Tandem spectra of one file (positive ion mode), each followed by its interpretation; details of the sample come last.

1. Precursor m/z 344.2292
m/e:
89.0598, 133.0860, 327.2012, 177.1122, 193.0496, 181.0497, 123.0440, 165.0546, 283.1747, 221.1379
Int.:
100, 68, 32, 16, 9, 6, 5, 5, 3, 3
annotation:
C4H9O2+, -, C14H31O8+ (loss of NH3), C8H17O4+ (loss of C6H17NO4), -, -, C7H7O2+, C9H9O3+ (loss of C5H25NO5), -, -
What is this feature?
Best structure, with high confidence: heptaethylene glycol, OCCOCCOCCOCCOCCOCCOCCO (C14H30O8, [M+NH4]+). Likely class: Organooxygen compounds. tR 1.7 min.
Structure candidates for C14H30O8 [M+NH4]+, most likely first: 95% heptaethylene glycol, OCCOCCOCCOCCOCCOCCOCCO; 5% other

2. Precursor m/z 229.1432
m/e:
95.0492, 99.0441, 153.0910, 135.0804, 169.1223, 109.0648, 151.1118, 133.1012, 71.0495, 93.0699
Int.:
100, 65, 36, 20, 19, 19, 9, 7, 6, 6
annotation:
C6H7O+ (loss of C6H14O3), C5H7O2+ (loss of C7H14O2), C9H13O2+ (loss of C3H8O2), -, C10H17O2+ (loss of C2H4O2), C7H9O+ (loss of C5H12O3), C10H15O+ (loss of C2H6O3), -, C4H7O+ (loss of C8H14O3), C7H9+ (loss of C5H12O4)
Annotation?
Likely formula C12H20O4 ([M+H]+, ion C12H21O4+). tR 1.7 min.

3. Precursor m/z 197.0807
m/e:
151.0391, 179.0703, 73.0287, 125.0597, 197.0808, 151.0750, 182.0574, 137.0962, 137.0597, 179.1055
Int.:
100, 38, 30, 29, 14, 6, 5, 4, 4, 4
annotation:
C8H7O3+ (loss of C2H6O), C10H11O3+ (loss of H2O), C3H5O2+ (loss of C7H8O2), C7H9O2+ (loss of C3H4O2), C10H13O4+ precursor, C9H11O2+ (loss of CH2O2), -, -, C8H9O2+ (loss of C2H4O2), -
Annotation?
Ion formula C10H13O4+; adduct and structure open. Likely class: Organooxygen compounds. tR 1.8 min.

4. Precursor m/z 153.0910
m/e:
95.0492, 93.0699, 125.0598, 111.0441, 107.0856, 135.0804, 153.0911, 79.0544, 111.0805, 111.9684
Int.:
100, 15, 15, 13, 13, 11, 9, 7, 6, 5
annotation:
C6H7O+ (loss of C3H6O), C7H9+ (loss of C2H4O2), C7H9O2+ (loss of C2H4), C6H7O2+ (loss of C3H6), C8H11+ (loss of CH2O2), -, C9H13O2+ precursor, C6H7+ (loss of C3H6O2), C7H11O+ (loss of C2H2O), -
What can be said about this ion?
Ion formula C9H13O2+; adduct and structure open. tR 1.8 min.

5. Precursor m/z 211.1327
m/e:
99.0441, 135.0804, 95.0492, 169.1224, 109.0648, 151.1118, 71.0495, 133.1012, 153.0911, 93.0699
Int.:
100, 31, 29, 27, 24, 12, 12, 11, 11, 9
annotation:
C5H7O2+ (loss of C7H12O), -, C6H7O+ (loss of C6H12O2), C10H17O2+ (loss of C2H2O), C7H9O+ (loss of C5H10O2), C10H15O+ (loss of C2H4O2), C4H7O+ (loss of C8H12O2), -, C9H13O2+ (loss of C3H6O), C7H9+ (loss of C5H10O3)
Annotation?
Ion formula C12H19O3+; adduct and structure open. tR 1.8 min.

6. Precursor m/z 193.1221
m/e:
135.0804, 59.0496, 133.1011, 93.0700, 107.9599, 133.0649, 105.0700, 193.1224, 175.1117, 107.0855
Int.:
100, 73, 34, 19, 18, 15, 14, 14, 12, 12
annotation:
-, C3H7O+ (loss of C9H10O), -, C7H9+ (loss of C5H8O2), -, C9H9O+ (loss of C3H8O), C8H9+ (loss of C4H8O2), C12H17O2+ precursor, C12H15O+ (loss of H2O), C8H11+ (loss of C4H6O2)
Best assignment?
Ion formula C12H17O2+; adduct and structure open. tR 1.8 min.

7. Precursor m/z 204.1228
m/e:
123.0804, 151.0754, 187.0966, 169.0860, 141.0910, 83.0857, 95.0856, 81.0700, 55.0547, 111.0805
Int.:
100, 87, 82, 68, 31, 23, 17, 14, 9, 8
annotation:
-, C9H11O2+ (loss of 2 H2O + NH3), C9H15O4+ (loss of NH3), C9H13O3+ (loss of H2O + NH3), C8H13O2+ (loss of CH5NO2), C6H11+ (loss of C3H7NO4), C7H11+ (loss of C2H7NO4), C6H9+ (loss of C3H9NO4), C4H7+ (loss of C5H11NO4), C7H11O+ (loss of C2H7NO3)
Identity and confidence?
Likely formula C9H14O4 ([M+NH4]+, ion C9H18NO4+). tR 1.8 min.

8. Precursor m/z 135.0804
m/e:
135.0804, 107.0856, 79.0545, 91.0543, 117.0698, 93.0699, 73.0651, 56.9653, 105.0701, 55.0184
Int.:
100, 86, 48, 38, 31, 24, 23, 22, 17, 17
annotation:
-, C8H11+ (loss of CO), C6H7+ (loss of C3H4O), C7H7+ (loss of C2H4O), C9H9+ (loss of H2O), C7H9+ (loss of C2H2O), -, -, C8H9+ (loss of CH2O), C3H3O+ (loss of C6H8)
What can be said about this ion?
Ion formula C9H11O+; adduct and structure open. tR 1.8 min.

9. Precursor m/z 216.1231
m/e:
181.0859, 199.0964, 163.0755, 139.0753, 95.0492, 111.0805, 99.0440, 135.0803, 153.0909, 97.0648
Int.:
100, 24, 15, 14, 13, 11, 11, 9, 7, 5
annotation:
C10H13O3+ (loss of H2O + NH3), C10H15O4+ (loss of NH3), C10H11O2+ (loss of 2 H2O + NH3), C8H11O2+ (loss of C2H7NO2), C6H7O+ (loss of C4H11NO3), C7H11O+ (loss of C3H7NO3), C5H7O2+ (loss of C5H11NO2), -, C9H13O2+ (loss of CH5NO2), C6H9O+ (loss of C4H9NO3)
Identity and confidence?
Likely formula C10H14O4 ([M+NH4]+, ion C10H18NO4+). tR 1.8 min.
Structure candidates for C10H14O4 [M+NH4]+, most likely first: 15% 1-(2-methyl-5-oxooxolan-2-yl)pentane-1,4-dione, CC(=O)CCC(=O)C1(C)CCC(=O)O1; 3% 5-methyl-5-[(5-oxooxolan-2-yl)methyl]oxolan-2-one, CC1(CC2CCC(=O)O2)CCC(=O)O1; 82% other

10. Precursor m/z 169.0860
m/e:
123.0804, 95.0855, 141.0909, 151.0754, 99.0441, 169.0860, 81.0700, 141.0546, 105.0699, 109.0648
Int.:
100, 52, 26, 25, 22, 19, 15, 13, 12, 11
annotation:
-, C7H11+ (loss of C2H2O3), C8H13O2+ (loss of CO), C9H11O2+ (loss of H2O), C5H7O2+ (loss of C4H6O), C9H13O3+ precursor, C6H9+ (loss of C3H4O3), C7H9O3+ (loss of C2H4), C8H9+ (loss of CH2O2 + H2O), C7H9O+ (loss of C2H4O2)
Which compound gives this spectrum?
Ion formula C9H13O3+; adduct and structure open. tR 1.8 min.

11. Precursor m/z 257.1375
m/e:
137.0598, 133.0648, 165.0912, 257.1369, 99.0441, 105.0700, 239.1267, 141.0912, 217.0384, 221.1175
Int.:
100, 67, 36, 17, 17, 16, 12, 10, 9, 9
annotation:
C8H9O2+ (loss of C5H12O3), C9H9O+ (loss of C4H12O4), C10H13O2+ (loss of C3H8O3), C13H21O5+ precursor, C5H7O2+ (loss of C8H14O3), C8H9+ (loss of C5H12O5), C13H19O4+ (loss of H2O), C8H13O2+ (loss of C5H8O3), -, C13H17O3+ (loss of 2 H2O)
Annotation?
Likely formula C13H20O5 ([M+H]+, ion C13H21O5+). tR 1.8 min.
Structure candidates for C13H20O5 [M+H]+, most likely first: 17% 2-[4-(3-Hydroxypropyl)-2-methoxyphenoxy]-1,3-propanediol, COc1cc(CCCO)ccc1OC(CO)CO; 83% other

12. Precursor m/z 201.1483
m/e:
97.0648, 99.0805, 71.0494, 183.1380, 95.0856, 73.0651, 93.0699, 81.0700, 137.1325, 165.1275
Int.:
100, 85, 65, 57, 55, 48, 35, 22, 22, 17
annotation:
C6H9O+ (loss of C5H12O2), C6H11O+ (loss of C5H10O2), C4H7O+ (loss of C7H14O2), C11H19O2+ (loss of H2O), C7H11+ (loss of C4H10O3), C4H9O+ (loss of C7H12O2), C7H9+ (loss of C4H12O3), C6H9+ (loss of C5H12O3), C10H17+ (loss of CH2O2 + H2O), C11H17O+ (loss of 2 H2O)
Best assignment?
Ion formula C11H21O3+; adduct and structure open. tR 1.9 min.

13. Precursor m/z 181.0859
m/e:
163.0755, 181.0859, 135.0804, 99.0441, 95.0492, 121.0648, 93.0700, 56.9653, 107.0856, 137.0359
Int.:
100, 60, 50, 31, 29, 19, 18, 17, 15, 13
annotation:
C10H11O2+ (loss of H2O), C10H13O3+ precursor, -, C5H7O2+ (loss of C5H6O), C6H7O+ (loss of C4H6O2), C8H9O+ (loss of C2H4O2), C7H9+ (loss of C3H4O3), -, C8H11+ (loss of C2H2O3), -
Best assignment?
Ion formula C10H13O3+; adduct and structure open. tR 1.9 min.

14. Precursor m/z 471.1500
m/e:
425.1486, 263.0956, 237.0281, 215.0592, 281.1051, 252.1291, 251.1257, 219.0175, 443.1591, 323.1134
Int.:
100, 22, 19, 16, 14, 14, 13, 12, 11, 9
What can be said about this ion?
Unassigned. tR 1.9 min.

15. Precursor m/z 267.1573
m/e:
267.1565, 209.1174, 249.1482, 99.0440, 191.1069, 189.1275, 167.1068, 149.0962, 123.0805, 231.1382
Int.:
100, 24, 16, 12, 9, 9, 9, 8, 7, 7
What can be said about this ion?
Unknown. tR 1.9 min.

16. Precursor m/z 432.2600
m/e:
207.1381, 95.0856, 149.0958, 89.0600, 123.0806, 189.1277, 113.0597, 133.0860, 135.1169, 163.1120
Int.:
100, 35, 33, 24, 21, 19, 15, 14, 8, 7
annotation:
C13H19O2+, C7H11+, C10H13O+, C4H9O2+, -, C13H17O+, C6H9O2+, -, C10H15+, C11H15O+
What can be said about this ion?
Likely formula C21H34O8 ([M+NH4]+, ion C21H38NO8+). tR 2.0 min.

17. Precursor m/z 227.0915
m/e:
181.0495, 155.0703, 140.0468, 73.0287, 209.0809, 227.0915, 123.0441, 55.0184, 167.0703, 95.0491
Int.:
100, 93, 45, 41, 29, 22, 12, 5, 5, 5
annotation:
C9H9O4+ (loss of C2H6O), C8H11O3+ (loss of C3H4O2), C7H8O3+•, C3H5O2+ (loss of C8H10O3), C11H13O4+ (loss of H2O), C11H15O5+ precursor, C7H7O2+ (loss of C4H8O3), C3H3O+ (loss of C8H12O4), C9H11O3+ (loss of C2H4O2), C6H7O+ (loss of C5H8O4)
Identity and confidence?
Likely formula C11H14O5 ([M+H]+, ion C11H15O5+). Likely class: Organooxygen compounds. tR 2.0 min.
Structure candidates for C11H14O5 [M+H]+, most likely first: 44% COc1cc(C(=O)CCO)cc(OC)c1O; 3% COc1cc(C(=O)CCO)cc(CO)c1O; 53% other

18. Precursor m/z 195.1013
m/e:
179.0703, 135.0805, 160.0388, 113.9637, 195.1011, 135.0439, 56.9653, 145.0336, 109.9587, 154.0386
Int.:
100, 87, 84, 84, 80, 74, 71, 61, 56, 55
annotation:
C10H11O3+ (loss of CH4), -, -, -, C11H15O3+ precursor, C8H7O2+ (loss of C3H8O), -, -, -, -
Annotation?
Likely formula C11H14O3 ([M+H]+, ion C11H15O3+). tR 2.0 min.

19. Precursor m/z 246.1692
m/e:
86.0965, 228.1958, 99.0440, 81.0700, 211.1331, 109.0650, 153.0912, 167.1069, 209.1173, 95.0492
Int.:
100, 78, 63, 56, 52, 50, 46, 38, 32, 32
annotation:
-, -, C5H7O2+ (loss of C7H17NO2), C6H9+ (loss of C6H15NO4), C12H19O3+ (loss of H2O + NH3), C7H9O+ (loss of C5H15NO3), C9H13O2+ (loss of C3H11NO2), C10H15O2+ (loss of C2H9NO2), -, C6H7O+ (loss of C6H17NO3)
Annotation?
Ion formula C12H24NO4+; adduct and structure open. tR 2.0 min.

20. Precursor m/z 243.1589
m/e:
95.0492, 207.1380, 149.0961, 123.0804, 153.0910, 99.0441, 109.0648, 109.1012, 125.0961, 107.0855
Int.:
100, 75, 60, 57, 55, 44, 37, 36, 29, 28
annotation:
C6H7O+ (loss of C7H16O3), C13H19O2+ (loss of 2 H2O), C10H13O+ (loss of C3H10O3), -, C9H13O2+ (loss of C4H10O2), C5H7O2+ (loss of C8H16O2), C7H9O+ (loss of C6H14O3), C8H13+ (loss of C5H10O4), -, C8H11+ (loss of C5H12O4)
Best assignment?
Likely formula C13H22O4 ([M+H]+, ion C13H23O4+). tR 2.0 min.

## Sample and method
Source: Homo sapiens
Instrument: Q Exactive
Preparation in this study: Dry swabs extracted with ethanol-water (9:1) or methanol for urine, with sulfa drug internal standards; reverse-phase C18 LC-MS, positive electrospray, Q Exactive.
This injection: extract: ethanol-water (9:1); method: C18 positive ESI, Q Exactive; clinical group: healthy; material: vagina
Data set: Amerindians UrbanizationGradient
